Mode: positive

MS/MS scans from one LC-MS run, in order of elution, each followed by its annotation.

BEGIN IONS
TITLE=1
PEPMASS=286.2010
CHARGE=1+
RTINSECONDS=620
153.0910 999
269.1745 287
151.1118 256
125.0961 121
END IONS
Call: Ion formula C15H28NO4+; adduct and structure open.
Annotated peaks: 125.0961: C8H13O+ | 151.1118: C10H15O+ | 153.0910: C9H13O2+ | 269.1745: C15H25O4+ (loss of NH3)

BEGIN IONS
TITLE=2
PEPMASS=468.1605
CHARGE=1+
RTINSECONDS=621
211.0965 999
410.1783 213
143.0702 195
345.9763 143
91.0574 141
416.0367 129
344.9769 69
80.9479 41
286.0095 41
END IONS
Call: No annotation.

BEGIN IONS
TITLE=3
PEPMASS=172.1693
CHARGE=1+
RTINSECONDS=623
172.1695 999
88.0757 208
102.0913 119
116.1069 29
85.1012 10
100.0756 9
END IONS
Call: Likely formula C10H21NO ([M+H]+, ion C10H22NO+).
Candidates for C10H21NO [M+H]+, with the chance of each: Decanamide, CCCCCCCCCC(N)=O 0.20 | other 0.80
Annotated peaks: 85.1012: C6H13+ (loss of C4H9NO) | 88.0757: C4H10NO+ (loss of C6H12) | 100.0756: C5H10NO+ (loss of C5H12) | 102.0913: C5H12NO+ (loss of C5H10) | 116.1069: C6H14NO+ (loss of C4H8) | 172.1695: precursor

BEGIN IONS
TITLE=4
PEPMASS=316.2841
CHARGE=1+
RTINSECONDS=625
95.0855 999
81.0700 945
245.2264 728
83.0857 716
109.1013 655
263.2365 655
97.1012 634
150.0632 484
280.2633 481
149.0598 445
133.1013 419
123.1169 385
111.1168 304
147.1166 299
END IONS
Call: Ion formula C18H38NO3+; adduct and structure open.
Annotated peaks: 81.0700: C6H9+ | 83.0857: C6H11+ | 95.0855: C7H11+ | 97.1012: C7H13+ | 109.1013: C8H13+ | 111.1168: C8H15+ | 123.1169: C9H15+ | 133.1013: C10H13+ | 147.1166: C11H15+ | 245.2264: C18H29+ (loss of H9NO3) | 263.2365: C18H31O+ (loss of 2 H2O + NH3) | 280.2633: C18H34NO+ (loss of 2 H2O)

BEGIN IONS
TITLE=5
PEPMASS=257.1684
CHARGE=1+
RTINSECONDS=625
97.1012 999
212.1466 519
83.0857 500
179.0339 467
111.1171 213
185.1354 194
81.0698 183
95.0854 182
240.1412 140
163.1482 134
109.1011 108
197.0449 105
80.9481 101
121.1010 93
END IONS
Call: Ion formula C13H25N2OS+; adduct and structure open.
Annotated peaks: 81.0698: C6H9+ | 83.0857: C6H11+ | 95.0854: C7H11+ | 97.1012: C7H13+ | 109.1011: C8H13+ | 111.1171: C8H15+ | 121.1010: C9H13+ | 163.1482: C12H19+ (loss of CH6N2OS) | 185.1354: C11H21S+ (loss of C2H4N2O) | 212.1466: C12H22NS+ (loss of CH3NO) | 240.1412: C13H22NOS+ (loss of NH3)

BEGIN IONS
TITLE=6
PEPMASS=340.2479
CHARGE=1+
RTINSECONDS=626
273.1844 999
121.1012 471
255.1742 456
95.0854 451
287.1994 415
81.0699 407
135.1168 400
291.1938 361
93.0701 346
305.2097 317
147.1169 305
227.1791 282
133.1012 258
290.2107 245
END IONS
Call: Ion formula C19H34NO4+; adduct and structure open.
Annotated peaks: 81.0699: C6H9+ | 93.0701: C7H9+ | 95.0854: C7H11+ | 121.1012: C9H13+ | 133.1012: C10H13+ | 135.1168: C10H15+ | 147.1169: C11H15+ | 227.1791: C17H23+ | 255.1742: C18H23O+ (loss of CH11NO3) | 273.1844: C18H25O2+ (loss of CH9NO2) | 287.1994: C19H27O2+ (loss of 2 H2O + NH3) | 290.2107: C18H28NO2+ (loss of CH6O2) | 305.2097: C19H29O3+ (loss of H2O + NH3)

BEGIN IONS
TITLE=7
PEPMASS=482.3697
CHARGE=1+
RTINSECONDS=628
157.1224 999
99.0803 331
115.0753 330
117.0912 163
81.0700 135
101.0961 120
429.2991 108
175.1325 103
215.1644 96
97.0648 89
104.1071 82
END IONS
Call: Likely formula C24H48O8 ([M+NH4]+, ion C24H52NO8+).
Candidates for C24H48O8 [M+NH4]+, with the chance of each: C=CCOCC(C)OCC(C)OCC(C)OCC(C)OCC(C)OCC(C)OCC(C)O (in silico) 0.16 | 1,5,9,13,17,21,25,29-octaoxacyclodotriacontane, C1COCCCOCCCOCCCOCCCOCCCOCCCOCCCOC1 0.05 | CCC(C)(C)C(=O)OCCCOCCCOCCCOCCCOCCCOCCCO 0.05 | other 0.74
Annotated peaks: 81.0700: C6H9+ | 97.0648: C6H9O+ | 99.0803: C6H11O+ | 101.0961: C6H13O+ | 115.0753: C6H11O2+ | 117.0912: C6H13O2+ | 157.1224: C9H17O2+ | 175.1325: C9H19O3+ | 215.1644: C12H23O3+

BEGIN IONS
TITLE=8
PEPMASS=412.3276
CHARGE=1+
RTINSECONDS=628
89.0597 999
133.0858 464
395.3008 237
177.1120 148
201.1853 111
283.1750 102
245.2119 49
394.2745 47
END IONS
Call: Likely formula C20H42O7 ([M+NH4]+, ion C20H46NO7+).
Candidates for C20H42O7 [M+NH4]+, with the chance of each: CCCCCCCCOCCOCCOCCOCCOCCOCCO 0.38 | CCCCC(CC)COCCOCCOCCOCCOCCOCCO 0.04 | other 0.58
Annotated peaks: 89.0597: C4H9O2+ | 133.0858: C6H13O3+ | 177.1120: C8H17O4+ | 201.1853: C12H25O2+ | 283.1750: C12H27O7+ | 395.3008: C20H43O7+ (loss of NH3)

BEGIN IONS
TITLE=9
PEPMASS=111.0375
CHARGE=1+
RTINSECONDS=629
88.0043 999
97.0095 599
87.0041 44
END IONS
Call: No annotation.

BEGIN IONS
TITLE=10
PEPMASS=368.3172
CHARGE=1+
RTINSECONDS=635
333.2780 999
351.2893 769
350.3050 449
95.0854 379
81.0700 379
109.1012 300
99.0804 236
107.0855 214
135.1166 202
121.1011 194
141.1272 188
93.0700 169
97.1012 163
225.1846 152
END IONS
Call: Ion formula C22H42NO3+; adduct and structure open.
Annotated peaks: 81.0700: C6H9+ | 93.0700: C7H9+ | 95.0854: C7H11+ | 97.1012: C7H13+ | 99.0804: C6H11O+ | 107.0855: C8H11+ | 109.1012: C8H13+ | 121.1011: C9H13+ | 135.1166: C10H15+ | 141.1272: C9H17O+ | 225.1846: C14H25O2+ | 333.2780: C22H37O2+ (loss of H2O + NH3) | 350.3050: C22H40NO2+ (loss of H2O) | 351.2893: C22H39O3+ (loss of NH3)

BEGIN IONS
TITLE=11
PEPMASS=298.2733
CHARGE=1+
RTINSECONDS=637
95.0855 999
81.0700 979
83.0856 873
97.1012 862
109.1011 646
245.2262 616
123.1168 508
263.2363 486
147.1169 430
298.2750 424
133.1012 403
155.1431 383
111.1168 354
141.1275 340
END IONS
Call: Ion formula C18H36NO2+; adduct and structure open.
Annotated peaks: 81.0700: C6H9+ | 83.0856: C6H11+ | 95.0855: C7H11+ | 97.1012: C7H13+ | 109.1011: C8H13+ | 111.1168: C8H15+ | 123.1168: C9H15+ | 133.1012: C10H13+ | 141.1275: C9H17O+ | 147.1169: C11H15+ | 155.1431: C10H19O+ | 245.2262: C18H29+ (loss of 2 H2O + NH3) | 263.2363: C18H31O+ (loss of H2O + NH3) | 298.2750: precursor

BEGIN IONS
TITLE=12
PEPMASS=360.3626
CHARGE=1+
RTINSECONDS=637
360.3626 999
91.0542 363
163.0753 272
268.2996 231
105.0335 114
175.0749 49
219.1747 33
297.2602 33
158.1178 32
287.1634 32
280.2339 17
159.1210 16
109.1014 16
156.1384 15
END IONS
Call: Cetalkonium, CCCCCCCCCCCCCCCC[N+](C)(C)Cc1ccccc1 or a close isomer (C25H46N, [M]+). Class: Benzene and substituted derivatives.
Candidates for C25H46N [M]+, with the chance of each: Cetalkonium, CCCCCCCCCCCCCCCC[N+](C)(C)Cc1ccccc1 0.91 | other 0.09
Annotated peaks: 91.0542: C7H7+ | 109.1014: C8H13+ | 268.2996: C18H38N+ (loss of C7H8) | 360.3626: precursor

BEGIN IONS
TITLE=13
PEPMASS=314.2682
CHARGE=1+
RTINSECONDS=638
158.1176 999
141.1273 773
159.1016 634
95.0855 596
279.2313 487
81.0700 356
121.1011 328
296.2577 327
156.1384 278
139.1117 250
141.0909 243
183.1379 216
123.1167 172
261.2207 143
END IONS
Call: Ion formula C18H36NO3+; adduct and structure open.
Annotated peaks: 81.0700: C6H9+ | 95.0855: C7H11+ | 121.1011: C9H13+ | 123.1167: C9H15+ | 139.1117: C9H15O+ | 141.0909: C8H13O2+ | 141.1273: C9H17O+ | 156.1384: C9H18NO+ | 158.1176: C8H16NO2+ | 159.1016: C8H15O3+ | 183.1379: C11H19O2+ | 261.2207: C18H29O+ (loss of 2 H2O + NH3) | 279.2313: C18H31O2+ (loss of H2O + NH3) | 296.2577: C18H34NO2+ (loss of H2O)

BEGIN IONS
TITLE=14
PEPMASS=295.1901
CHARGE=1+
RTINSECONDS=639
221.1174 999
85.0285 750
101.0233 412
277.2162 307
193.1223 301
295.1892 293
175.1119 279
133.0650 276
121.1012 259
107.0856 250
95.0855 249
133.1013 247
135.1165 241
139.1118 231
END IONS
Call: Ion formula C17H27O4+; adduct and structure open.
Annotated peaks: 85.0285: C4H5O2+ | 95.0855: C7H11+ | 101.0233: C4H5O3+ | 107.0856: C8H11+ | 121.1012: C9H13+ | 133.0650: C9H9O+ | 133.1013: C10H13+ | 135.1165: C10H15+ | 139.1118: C9H15O+ | 175.1119: C12H15O+ | 193.1223: C12H17O2+ | 221.1174: C13H17O3+ (loss of C4H10O) | 295.1892: precursor

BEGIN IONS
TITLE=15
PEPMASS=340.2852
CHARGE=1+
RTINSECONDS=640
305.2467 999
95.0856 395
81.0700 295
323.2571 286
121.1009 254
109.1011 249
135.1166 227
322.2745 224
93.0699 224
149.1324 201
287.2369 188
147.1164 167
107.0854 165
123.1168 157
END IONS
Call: Ion formula C20H38NO3+; adduct and structure open.
Annotated peaks: 81.0700: C6H9+ | 93.0699: C7H9+ | 95.0856: C7H11+ | 107.0854: C8H11+ | 109.1011: C8H13+ | 121.1009: C9H13+ | 123.1168: C9H15+ | 135.1166: C10H15+ | 147.1164: C11H15+ | 149.1324: C11H17+ | 287.2369: C20H31O+ (loss of 2 H2O + NH3) | 305.2467: C20H33O2+ (loss of H2O + NH3) | 322.2745: C20H36NO2+ (loss of H2O) | 323.2571: C20H35O3+ (loss of NH3)

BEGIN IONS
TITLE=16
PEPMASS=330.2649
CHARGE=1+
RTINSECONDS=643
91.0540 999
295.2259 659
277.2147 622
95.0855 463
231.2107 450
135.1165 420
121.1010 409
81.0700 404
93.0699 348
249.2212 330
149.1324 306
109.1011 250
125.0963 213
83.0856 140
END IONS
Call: Likely formula C18H32O4 ([M+NH4]+, ion C18H36NO4+).
Annotated peaks: 81.0700: C6H9+ | 83.0856: C6H11+ | 91.0540: C7H7+ | 93.0699: C7H9+ | 95.0855: C7H11+ | 109.1011: C8H13+ | 121.1010: C9H13+ | 125.0963: C8H13O+ | 135.1165: C10H15+ | 149.1324: C11H17+ | 231.2107: C17H27+ (loss of CH9NO4) | 249.2212: C17H29O+ (loss of CH7NO3) | 277.2147: C18H29O2+ (loss of 2 H2O + NH3) | 295.2259: C18H31O3+ (loss of H2O + NH3)

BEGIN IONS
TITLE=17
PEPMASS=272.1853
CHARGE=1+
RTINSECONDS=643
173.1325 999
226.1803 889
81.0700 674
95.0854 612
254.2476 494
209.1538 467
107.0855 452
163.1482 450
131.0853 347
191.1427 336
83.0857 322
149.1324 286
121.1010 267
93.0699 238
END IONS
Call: Ion formula C14H26NO4+; adduct and structure open.
Annotated peaks: 81.0700: C6H9+ | 83.0857: C6H11+ | 93.0699: C7H9+ | 95.0854: C7H11+ | 107.0855: C8H11+ | 121.1010: C9H13+ | 131.0853: C10H11+ | 149.1324: C11H17+ | 163.1482: C12H19+ | 173.1325: C13H17+ (loss of CH9NO4) | 191.1427: C13H19O+ (loss of CH7NO3) | 209.1538: C13H21O2+ (loss of CH5NO2) | 226.1803: C13H24NO2+ (loss of CH2O2)

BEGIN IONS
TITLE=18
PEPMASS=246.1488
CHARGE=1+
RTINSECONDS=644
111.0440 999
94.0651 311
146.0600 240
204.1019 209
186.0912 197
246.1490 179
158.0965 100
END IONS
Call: Likely formula C15H19NO2 ([M+H]+, ion C15H20NO2+).
Annotated peaks: 94.0651: C6H8N+ | 111.0440: C6H7O2+ | 146.0600: C9H8NO+ | 158.0965: C11H12N+ (loss of C4H8O2) | 186.0912: C12H12NO+ (loss of C3H8O) | 204.1019: C12H14NO2+ (loss of C3H6) | 246.1490: precursor

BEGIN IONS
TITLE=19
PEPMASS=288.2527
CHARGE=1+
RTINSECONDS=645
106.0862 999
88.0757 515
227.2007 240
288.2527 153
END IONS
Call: Lauryl diethanolamide, CCCCCCCCCCCC(=O)N(CCO)CCO or a close isomer (C16H33NO3, [M+H]+).
Candidates for C16H33NO3 [M+H]+, with the chance of each: Lauryl diethanolamide, CCCCCCCCCCCC(=O)N(CCO)CCO 0.16 | other 0.84
Annotated peaks: 88.0757: C4H10NO+ | 106.0862: C4H12NO2+ | 227.2007: C14H27O2+ (loss of C2H7NO) | 288.2527: precursor

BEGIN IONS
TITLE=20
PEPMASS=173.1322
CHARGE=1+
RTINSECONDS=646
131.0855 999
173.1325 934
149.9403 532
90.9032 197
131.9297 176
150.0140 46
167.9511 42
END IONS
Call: Ion formula C13H17+; adduct and structure open.
Annotated peaks: 131.0855: C10H11+ (loss of C3H6) | 173.1325: precursor

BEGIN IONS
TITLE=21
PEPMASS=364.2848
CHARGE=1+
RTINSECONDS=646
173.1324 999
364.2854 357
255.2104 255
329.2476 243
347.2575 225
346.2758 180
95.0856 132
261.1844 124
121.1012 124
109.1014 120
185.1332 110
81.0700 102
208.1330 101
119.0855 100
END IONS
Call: Ion formula C22H38NO3+; adduct and structure open.
Annotated peaks: 81.0700: C6H9+ | 95.0856: C7H11+ | 109.1014: C8H13+ | 119.0855: C9H11+ | 121.1012: C9H13+ | 173.1324: C13H17+ | 185.1332: C14H17+ | 208.1330: C12H18NO2+ | 255.2104: C19H27+ | 261.1844: C17H25O2+ | 329.2476: C22H33O2+ (loss of H2O + NH3) | 346.2758: C22H36NO2+ (loss of H2O) | 347.2575: C22H35O3+ (loss of NH3) | 364.2854: precursor

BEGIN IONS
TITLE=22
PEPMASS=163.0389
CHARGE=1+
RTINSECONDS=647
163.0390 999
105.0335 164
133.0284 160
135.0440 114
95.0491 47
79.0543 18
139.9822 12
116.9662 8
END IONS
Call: Ion formula C9H7O3+; adduct and structure open.
Annotated peaks: 79.0543: C6H7+ (loss of C3O3) | 105.0335: C7H5O+ (loss of C2H2O2) | 133.0284: C8H5O2+ (loss of CH2O) | 135.0440: C8H7O2+ (loss of CO) | 163.0390: precursor

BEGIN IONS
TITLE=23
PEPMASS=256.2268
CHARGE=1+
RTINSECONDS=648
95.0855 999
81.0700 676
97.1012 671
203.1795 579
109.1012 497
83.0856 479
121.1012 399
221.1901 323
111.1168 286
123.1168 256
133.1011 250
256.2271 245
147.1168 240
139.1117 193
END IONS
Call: Ion formula C15H30NO2+; adduct and structure open.
Annotated peaks: 81.0700: C6H9+ | 83.0856: C6H11+ | 95.0855: C7H11+ | 97.1012: C7H13+ | 109.1012: C8H13+ | 111.1168: C8H15+ | 121.1012: C9H13+ | 123.1168: C9H15+ | 133.1011: C10H13+ | 139.1117: C9H15O+ | 203.1795: C15H23+ (loss of 2 H2O + NH3) | 221.1901: C15H25O+ (loss of H2O + NH3) | 256.2271: precursor

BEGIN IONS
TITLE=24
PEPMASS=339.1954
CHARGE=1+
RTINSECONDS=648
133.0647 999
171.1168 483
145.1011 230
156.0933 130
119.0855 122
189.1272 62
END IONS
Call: Ion formula C22H27O3+; adduct and structure open. Class: Benzene and substituted derivatives.
Annotated peaks: 119.0855: C9H11+ | 133.0647: C9H9O+ | 145.1011: C11H13+ | 156.0933: C12H12+• | 171.1168: C13H15+ | 189.1272: C13H17O+

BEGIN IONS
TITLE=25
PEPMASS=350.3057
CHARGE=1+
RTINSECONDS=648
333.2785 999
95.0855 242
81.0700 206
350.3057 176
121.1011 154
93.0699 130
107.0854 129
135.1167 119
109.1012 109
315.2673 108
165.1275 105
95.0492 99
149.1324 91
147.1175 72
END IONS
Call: Ion formula C22H40NO2+; adduct and structure open.
Annotated peaks: 81.0700: C6H9+ | 93.0699: C7H9+ | 95.0492: C6H7O+ | 95.0855: C7H11+ | 107.0854: C8H11+ | 109.1012: C8H13+ | 121.1011: C9H13+ | 135.1167: C10H15+ | 147.1175: C11H15+ | 149.1324: C11H17+ | 165.1275: C11H17O+ | 315.2673: C22H35O+ (loss of H2O + NH3) | 333.2785: C22H37O2+ (loss of NH3) | 350.3057: precursor

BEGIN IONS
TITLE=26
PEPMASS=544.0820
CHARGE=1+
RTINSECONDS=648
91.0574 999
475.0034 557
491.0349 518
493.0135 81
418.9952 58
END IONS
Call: Unassigned.

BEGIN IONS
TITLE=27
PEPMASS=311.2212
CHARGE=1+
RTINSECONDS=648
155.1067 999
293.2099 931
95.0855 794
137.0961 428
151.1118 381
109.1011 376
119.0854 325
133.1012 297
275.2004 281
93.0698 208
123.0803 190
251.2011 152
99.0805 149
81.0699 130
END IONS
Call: Ion formula C18H31O4+; adduct and structure open.
Annotated peaks: 81.0699: C6H9+ | 93.0698: C7H9+ | 95.0855: C7H11+ | 99.0805: C6H11O+ | 109.1011: C8H13+ | 119.0854: C9H11+ | 123.0803: C8H11O+ | 133.1012: C10H13+ | 137.0961: C9H13O+ | 151.1118: C10H15O+ | 155.1067: C9H15O2+ | 251.2011: C16H27O2+ (loss of C2H4O2) | 275.2004: C18H27O2+ (loss of 2 H2O) | 293.2099: C18H29O3+ (loss of H2O)

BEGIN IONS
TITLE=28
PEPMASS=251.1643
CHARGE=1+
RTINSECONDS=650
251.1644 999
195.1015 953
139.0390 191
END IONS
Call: Ion formula C15H23O3+; adduct and structure open.
Annotated peaks: 139.0390: C7H7O3+ | 195.1015: C11H15O3+ (loss of C4H8) | 251.1644: precursor

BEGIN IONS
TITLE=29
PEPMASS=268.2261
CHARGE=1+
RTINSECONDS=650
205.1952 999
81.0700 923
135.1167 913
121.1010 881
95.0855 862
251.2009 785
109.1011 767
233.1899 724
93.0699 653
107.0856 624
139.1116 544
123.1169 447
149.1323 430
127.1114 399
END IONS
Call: Ion formula C16H30NO2+; adduct and structure open.
Annotated peaks: 81.0700: C6H9+ | 93.0699: C7H9+ | 95.0855: C7H11+ | 107.0856: C8H11+ | 109.1011: C8H13+ | 121.1010: C9H13+ | 123.1169: C9H15+ | 127.1114: C8H15O+ | 135.1167: C10H15+ | 139.1116: C9H15O+ | 149.1323: C11H17+ | 205.1952: C15H25+ (loss of CH5NO2) | 233.1899: C16H25O+ (loss of H2O + NH3) | 251.2009: C16H27O2+ (loss of NH3)

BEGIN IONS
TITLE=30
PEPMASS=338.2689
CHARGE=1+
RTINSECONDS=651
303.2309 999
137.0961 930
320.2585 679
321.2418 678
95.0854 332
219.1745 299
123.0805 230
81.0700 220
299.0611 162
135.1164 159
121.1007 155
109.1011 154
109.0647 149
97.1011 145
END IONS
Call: Ion formula C20H36NO3+; adduct and structure open.
Annotated peaks: 81.0700: C6H9+ | 95.0854: C7H11+ | 97.1011: C7H13+ | 109.0647: C7H9O+ | 109.1011: C8H13+ | 121.1007: C9H13+ | 123.0805: C8H11O+ | 135.1164: C10H15+ | 137.0961: C9H13O+ | 219.1745: C15H23O+ | 303.2309: C20H31O2+ (loss of H2O + NH3) | 320.2585: C20H34NO2+ (loss of H2O) | 321.2418: C20H33O3+ (loss of NH3)

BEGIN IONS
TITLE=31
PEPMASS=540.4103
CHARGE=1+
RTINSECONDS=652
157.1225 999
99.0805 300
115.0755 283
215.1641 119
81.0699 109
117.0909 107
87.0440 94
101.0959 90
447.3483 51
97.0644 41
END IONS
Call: Likely formula C27H54O9 ([M+NH4]+, ion C27H58NO9+).
Candidates for C27H54O9 [M+NH4]+, with the chance of each: C=CCOCC(C)OCC(C)OCC(C)OCC(C)OCC(C)OCC(C)OCC(C)OCC(C)O (in silico) 0.20 | other 0.80
Annotated peaks: 81.0699: C6H9+ | 87.0440: C4H7O2+ | 97.0644: C6H9O+ | 99.0805: C6H11O+ | 101.0959: C6H13O+ | 115.0755: C6H11O2+ | 117.0909: C6H13O2+ | 157.1225: C9H17O2+ | 215.1641: C12H23O3+

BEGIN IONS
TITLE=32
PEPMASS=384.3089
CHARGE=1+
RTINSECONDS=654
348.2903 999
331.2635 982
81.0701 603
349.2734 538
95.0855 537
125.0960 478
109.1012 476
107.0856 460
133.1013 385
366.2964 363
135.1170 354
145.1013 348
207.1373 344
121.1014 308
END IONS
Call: Ion formula C22H42NO4+; adduct and structure open.
Annotated peaks: 81.0701: C6H9+ | 95.0855: C7H11+ | 107.0856: C8H11+ | 109.1012: C8H13+ | 121.1014: C9H13+ | 125.0960: C8H13O+ | 133.1013: C10H13+ | 135.1170: C10H15+ | 145.1013: C11H13+ | 207.1373: C13H19O2+ | 331.2635: C22H35O2+ (loss of 2 H2O + NH3) | 348.2903: C22H38NO2+ (loss of 2 H2O) | 349.2734: C22H37O3+ (loss of H2O + NH3)

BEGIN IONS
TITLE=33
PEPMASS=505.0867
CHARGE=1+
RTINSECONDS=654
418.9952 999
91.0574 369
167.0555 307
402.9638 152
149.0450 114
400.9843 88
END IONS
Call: Not annotated.
